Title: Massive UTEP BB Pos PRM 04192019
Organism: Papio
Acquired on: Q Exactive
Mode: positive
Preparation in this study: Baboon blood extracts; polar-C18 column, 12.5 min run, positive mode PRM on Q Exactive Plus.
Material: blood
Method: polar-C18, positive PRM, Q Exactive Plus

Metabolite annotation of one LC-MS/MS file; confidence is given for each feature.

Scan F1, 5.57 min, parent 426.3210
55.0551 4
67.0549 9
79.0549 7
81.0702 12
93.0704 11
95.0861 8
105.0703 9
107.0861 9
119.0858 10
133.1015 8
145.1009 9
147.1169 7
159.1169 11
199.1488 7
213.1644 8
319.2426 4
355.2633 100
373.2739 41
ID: Level 2: cholic acid | C24H40O5 | [M+NH4]+ | CC(CCC(=O)O)C1CCC2C3C(O)CC4CC(O)CCC4(C)C3CC(O)C12C Isomers are not excluded. (Lipids and lipid-like molecules / Steroids and steroid derivatives)

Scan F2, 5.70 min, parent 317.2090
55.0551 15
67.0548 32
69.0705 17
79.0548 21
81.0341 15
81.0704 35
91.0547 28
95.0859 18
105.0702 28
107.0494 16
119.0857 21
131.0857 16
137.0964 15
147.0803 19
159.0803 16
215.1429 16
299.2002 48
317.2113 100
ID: Main product ions: 299.2002 C20H27O2+, 81.0704 C6H9+. Composition C20H29O3+; not identified further.

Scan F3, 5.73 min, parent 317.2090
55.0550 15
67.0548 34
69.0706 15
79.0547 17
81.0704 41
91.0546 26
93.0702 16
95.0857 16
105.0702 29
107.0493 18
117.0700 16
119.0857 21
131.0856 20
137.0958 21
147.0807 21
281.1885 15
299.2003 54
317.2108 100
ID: Fragment formulas: 299.2003 C20H27O2+, 81.0704 C6H9+, 67.0548 C5H7+. Composition C20H29O3+; not identified further.

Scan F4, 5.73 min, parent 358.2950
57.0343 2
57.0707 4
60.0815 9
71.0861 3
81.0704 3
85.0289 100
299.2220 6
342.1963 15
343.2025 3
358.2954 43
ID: Fragment formulas: 299.2220 C17H31O4+, 85.0289 C4H5O2+, 60.0815 C3H10N+. acylcarnitine; CAR 13:0; C20H39NO4; [M+H]+. Branching and the place of the chain on the backbone are not determined.

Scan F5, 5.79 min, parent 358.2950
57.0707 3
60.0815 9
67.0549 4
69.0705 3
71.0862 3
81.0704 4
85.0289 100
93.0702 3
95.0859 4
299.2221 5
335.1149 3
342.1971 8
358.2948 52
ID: Fragment formulas: 299.2221 C17H31O4+, 85.0289 C4H5O2+, 60.0815 C3H10N+. CAR 13:0, C20H39NO4, [M+H]+; acylcarnitine by its class-specific fragments.

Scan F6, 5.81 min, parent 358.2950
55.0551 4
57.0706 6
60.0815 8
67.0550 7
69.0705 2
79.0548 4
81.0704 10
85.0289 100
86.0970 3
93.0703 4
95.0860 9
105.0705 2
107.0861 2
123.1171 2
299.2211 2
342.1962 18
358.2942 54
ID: Assigned ions: 95.0860 C7H11+, 85.0289 C4H5O2+, 81.0704 C6H9+, 60.0815 C3H10N+. Lipid: CAR 13:0 (C20H39NO4, [M+H]+). The spectrum gives chain length, not branching or attachment site.

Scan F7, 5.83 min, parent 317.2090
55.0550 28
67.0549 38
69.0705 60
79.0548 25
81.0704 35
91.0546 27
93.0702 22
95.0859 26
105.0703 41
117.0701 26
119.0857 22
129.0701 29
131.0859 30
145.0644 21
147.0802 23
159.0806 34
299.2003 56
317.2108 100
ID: Assigned ions: 299.2003 C20H27O2+, 105.0703 C8H9+, 69.0705 C5H9+. Composition C20H29O3+; not identified further.

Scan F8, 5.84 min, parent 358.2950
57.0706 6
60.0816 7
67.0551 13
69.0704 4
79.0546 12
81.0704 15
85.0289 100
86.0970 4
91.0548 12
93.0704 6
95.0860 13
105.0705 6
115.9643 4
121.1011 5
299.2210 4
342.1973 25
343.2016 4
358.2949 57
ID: Peaks explained: 85.0289 C4H5O2+, 81.0704 C6H9+. Lipid: CAR 13:0 (C20H39NO4, [M+H]+). Branching and the place of the chain on the backbone are not determined.

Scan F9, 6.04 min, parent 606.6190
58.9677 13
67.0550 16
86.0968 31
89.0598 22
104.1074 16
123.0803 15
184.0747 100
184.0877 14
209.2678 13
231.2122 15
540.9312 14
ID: Assigned ions: 231.2122 C17H27+, 123.0803 C8H11O+, 104.1074 C5H14NO+, 86.0968 C5H12N+, 67.0550 C5H7+. Formula only (level 4): ion C40H80NO2+; adduct uncertain.

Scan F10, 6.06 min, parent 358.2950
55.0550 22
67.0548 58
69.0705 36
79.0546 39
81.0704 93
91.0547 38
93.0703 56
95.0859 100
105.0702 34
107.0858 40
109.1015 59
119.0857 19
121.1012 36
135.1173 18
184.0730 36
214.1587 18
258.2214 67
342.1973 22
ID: Fragment formulas: 258.2214 C18H28N+, 95.0859 C7H11+, 81.0704 C6H9+. Level 4: C20H40NO4+.

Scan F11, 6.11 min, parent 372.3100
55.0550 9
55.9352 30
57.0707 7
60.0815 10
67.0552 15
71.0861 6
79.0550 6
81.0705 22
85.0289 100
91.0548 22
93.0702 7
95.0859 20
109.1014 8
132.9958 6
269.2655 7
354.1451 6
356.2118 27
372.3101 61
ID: Main product ions: 91.0548 C7H7+, 85.0289 C4H5O2+, 81.0705 C6H9+. Composition C21H42NO4+; not identified further. Likely class: Fatty Acyls.

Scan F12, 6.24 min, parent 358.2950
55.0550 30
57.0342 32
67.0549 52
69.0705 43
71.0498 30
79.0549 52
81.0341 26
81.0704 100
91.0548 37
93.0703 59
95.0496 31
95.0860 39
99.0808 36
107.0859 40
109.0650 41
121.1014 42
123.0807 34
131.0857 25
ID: Fragment formulas: 93.0703 C7H9+, 81.0704 C6H9+, 67.0549 C5H7+. Level 3: related to the [M+NH4]+ ion of 14-hydroxy-14-(hydroxymethyl)-5,9-dimethyltetracyclo[11.2.1.0,.0,]hexadecane-5-carboxylic acid, CC1(C(=O)O)CCCC2(C)C3CCC4CC3(CCC12)CC4(O)CO, with +H4 (+4.0313 Da). That gives C20H36O4 ([M+NH4]+). The scaffold is a hypothesis.

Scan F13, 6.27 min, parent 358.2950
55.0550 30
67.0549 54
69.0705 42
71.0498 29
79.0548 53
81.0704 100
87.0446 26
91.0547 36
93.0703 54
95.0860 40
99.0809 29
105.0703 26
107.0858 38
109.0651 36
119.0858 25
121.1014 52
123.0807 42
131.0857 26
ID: Peaks explained: 121.1014 C9H13+, 93.0703 C7H9+, 81.0704 C6H9+, 79.0548 C6H7+, 69.0705 C5H9+, 67.0549 C5H7+. Composition C20H40NO4+; not identified further.

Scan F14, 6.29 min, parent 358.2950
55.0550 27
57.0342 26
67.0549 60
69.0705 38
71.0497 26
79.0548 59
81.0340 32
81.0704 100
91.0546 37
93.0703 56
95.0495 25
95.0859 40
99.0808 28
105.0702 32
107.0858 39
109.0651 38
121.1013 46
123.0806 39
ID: Main product ions: 93.0703 C7H9+, 81.0704 C6H9+, 79.0548 C6H7+, 67.0549 C5H7+. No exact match. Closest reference: 14-hydroxy-14-(hydroxymethyl)-5,9-dimethyltetracyclo[11.2.1.0,.0,]hexadecane-5-carboxylic acid, CC1(C(=O)O)CCCC2(C)C3CCC4CC3(CCC12)CC4(O)CO ([M+NH4]+ 354.2639), shifted by +4.0313 (+H4). That gives C20H36O4 ([M+NH4]+). The link is tentative.

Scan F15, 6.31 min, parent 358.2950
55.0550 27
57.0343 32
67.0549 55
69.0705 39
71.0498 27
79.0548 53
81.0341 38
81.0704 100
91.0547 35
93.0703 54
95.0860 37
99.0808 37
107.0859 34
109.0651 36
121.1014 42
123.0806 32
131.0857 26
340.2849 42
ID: Fragments: 340.2849 C20H38NO3+, 121.1014 C9H13+, 93.0703 C7H9+, 81.0704 C6H9+, 79.0548 C6H7+, 67.0549 C5H7+. Composition C20H40NO4+; not identified further.

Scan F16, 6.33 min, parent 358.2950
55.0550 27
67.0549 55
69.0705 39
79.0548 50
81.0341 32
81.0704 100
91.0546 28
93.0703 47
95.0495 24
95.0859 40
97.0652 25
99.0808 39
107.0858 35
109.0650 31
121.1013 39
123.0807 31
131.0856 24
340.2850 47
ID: Main product ions: 340.2850 C20H38NO3+, 95.0859 C7H11+, 93.0703 C7H9+, 81.0704 C6H9+, 79.0548 C6H7+, 67.0549 C5H7+. Composition C20H40NO4+; not identified further.

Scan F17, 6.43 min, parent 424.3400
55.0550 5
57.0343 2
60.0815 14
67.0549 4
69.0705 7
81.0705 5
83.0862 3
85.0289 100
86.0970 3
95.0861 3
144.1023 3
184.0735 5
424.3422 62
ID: Peaks explained: 85.0289 C4H5O2+, 81.0705 C6H9+, 69.0705 C5H9+, 60.0815 C3H10N+, 55.0550 C4H7+. Composition C25H46NO4+; not identified further. Likely class: Fatty Acyls.

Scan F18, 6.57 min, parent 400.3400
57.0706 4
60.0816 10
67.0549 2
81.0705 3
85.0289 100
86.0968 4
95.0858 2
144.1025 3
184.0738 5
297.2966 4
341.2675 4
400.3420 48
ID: Fragments: 341.2675 C20H37O4+, 85.0289 C4H5O2+, 60.0816 C3H10N+. Composition C23H46NO4+; not identified further. Likely class: Fatty Acyls.

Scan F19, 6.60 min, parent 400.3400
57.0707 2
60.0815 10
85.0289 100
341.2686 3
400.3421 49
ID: Assigned ions: 85.0289 C4H5O2+, 60.0815 C3H10N+. Composition C23H46NO4+; not identified further. Likely class: Fatty Acyls.

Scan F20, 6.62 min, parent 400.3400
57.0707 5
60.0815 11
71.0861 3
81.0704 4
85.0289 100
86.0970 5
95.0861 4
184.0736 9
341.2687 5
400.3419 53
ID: Fragments: 341.2687 C20H37O4+, 86.0970 C5H12N+, 85.0289 C4H5O2+, 60.0815 C3H10N+, 57.0707 C4H9+. Composition C23H46NO4+; not identified further. Likely class: Fatty Acyls.

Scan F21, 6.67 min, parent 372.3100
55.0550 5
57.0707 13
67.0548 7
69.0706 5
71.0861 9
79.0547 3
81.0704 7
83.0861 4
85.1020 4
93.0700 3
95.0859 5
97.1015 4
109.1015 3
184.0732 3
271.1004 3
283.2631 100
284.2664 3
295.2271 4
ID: Assigned ions: 283.2631 C18H35O2+, 71.0861 C5H11+, 57.0707 C4H9+. Composition C21H42NO4+; not identified further.

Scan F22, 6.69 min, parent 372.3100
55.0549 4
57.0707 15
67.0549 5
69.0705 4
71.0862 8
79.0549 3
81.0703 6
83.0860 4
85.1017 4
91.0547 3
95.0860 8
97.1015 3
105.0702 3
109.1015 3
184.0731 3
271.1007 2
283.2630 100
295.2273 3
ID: Fragments: 283.2630 C18H35O2+, 95.0860 C7H11+, 71.0862 C5H11+, 57.0707 C4H9+. Composition C21H42NO4+; not identified further.

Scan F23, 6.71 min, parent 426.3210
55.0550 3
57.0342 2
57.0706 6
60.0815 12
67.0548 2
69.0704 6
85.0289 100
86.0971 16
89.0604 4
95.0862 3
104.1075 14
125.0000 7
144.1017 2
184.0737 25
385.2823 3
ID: Fragments: 104.1075 C5H14NO+, 86.0971 C5H12N+, 85.0289 C4H5O2+, 69.0704 C5H9+, 60.0815 C3H10N+, 57.0706 C4H9+. Lipid: CAR 17:2;O (C24H43NO5, [M+H]+).

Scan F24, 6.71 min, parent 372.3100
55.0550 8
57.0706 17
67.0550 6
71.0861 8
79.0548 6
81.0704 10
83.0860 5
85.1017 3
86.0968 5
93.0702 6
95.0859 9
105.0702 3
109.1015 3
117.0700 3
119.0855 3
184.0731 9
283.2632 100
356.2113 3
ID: Assigned ions: 283.2632 C18H35O2+, 95.0859 C7H11+, 81.0704 C6H9+, 71.0861 C5H11+, 57.0706 C4H9+, 55.0550 C4H7+. Composition C21H42NO4+; not identified further.

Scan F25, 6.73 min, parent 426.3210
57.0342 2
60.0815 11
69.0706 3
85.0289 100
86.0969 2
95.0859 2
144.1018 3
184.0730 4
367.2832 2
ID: acylcarnitine; CAR 17:2;O; C24H43NO5; [M+H]+.

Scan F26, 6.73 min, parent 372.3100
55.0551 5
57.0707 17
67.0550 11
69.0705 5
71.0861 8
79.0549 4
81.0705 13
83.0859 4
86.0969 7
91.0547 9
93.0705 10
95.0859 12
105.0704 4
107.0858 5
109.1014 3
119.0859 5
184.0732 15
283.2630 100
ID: Fragments: 283.2630 C18H35O2+, 95.0859 C7H11+, 93.0705 C7H9+, 81.0705 C6H9+, 67.0550 C5H7+, 57.0707 C4H9+. Composition C21H42NO4+; not identified further.

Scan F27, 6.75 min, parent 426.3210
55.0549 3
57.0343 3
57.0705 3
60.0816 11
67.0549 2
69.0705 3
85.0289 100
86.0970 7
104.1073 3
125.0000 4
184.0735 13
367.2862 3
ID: Main product ions: 86.0970 C5H12N+, 85.0289 C4H5O2+, 60.0816 C3H10N+. CAR 17:2;O, C24H43NO5, [M+H]+; acylcarnitine by its class-specific fragments.

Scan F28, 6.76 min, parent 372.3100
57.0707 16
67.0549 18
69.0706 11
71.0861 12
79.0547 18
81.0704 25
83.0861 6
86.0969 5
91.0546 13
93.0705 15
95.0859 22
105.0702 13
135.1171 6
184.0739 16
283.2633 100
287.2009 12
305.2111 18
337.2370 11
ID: Fragments: 283.2633 C18H35O2+, 95.0859 C7H11+, 81.0704 C6H9+, 79.0547 C6H7+, 67.0549 C5H7+, 57.0707 C4H9+. Composition C21H42NO4+; not identified further.

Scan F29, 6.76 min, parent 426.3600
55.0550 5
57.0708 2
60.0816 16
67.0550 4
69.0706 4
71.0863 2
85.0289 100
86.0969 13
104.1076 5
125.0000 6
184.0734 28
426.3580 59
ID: Assigned ions: 104.1076 C5H14NO+, 86.0969 C5H12N+, 85.0289 C4H5O2+, 67.0550 C5H7+, 60.0816 C3H10N+, 55.0550 C4H7+. Composition C25H48NO4+; not identified further.
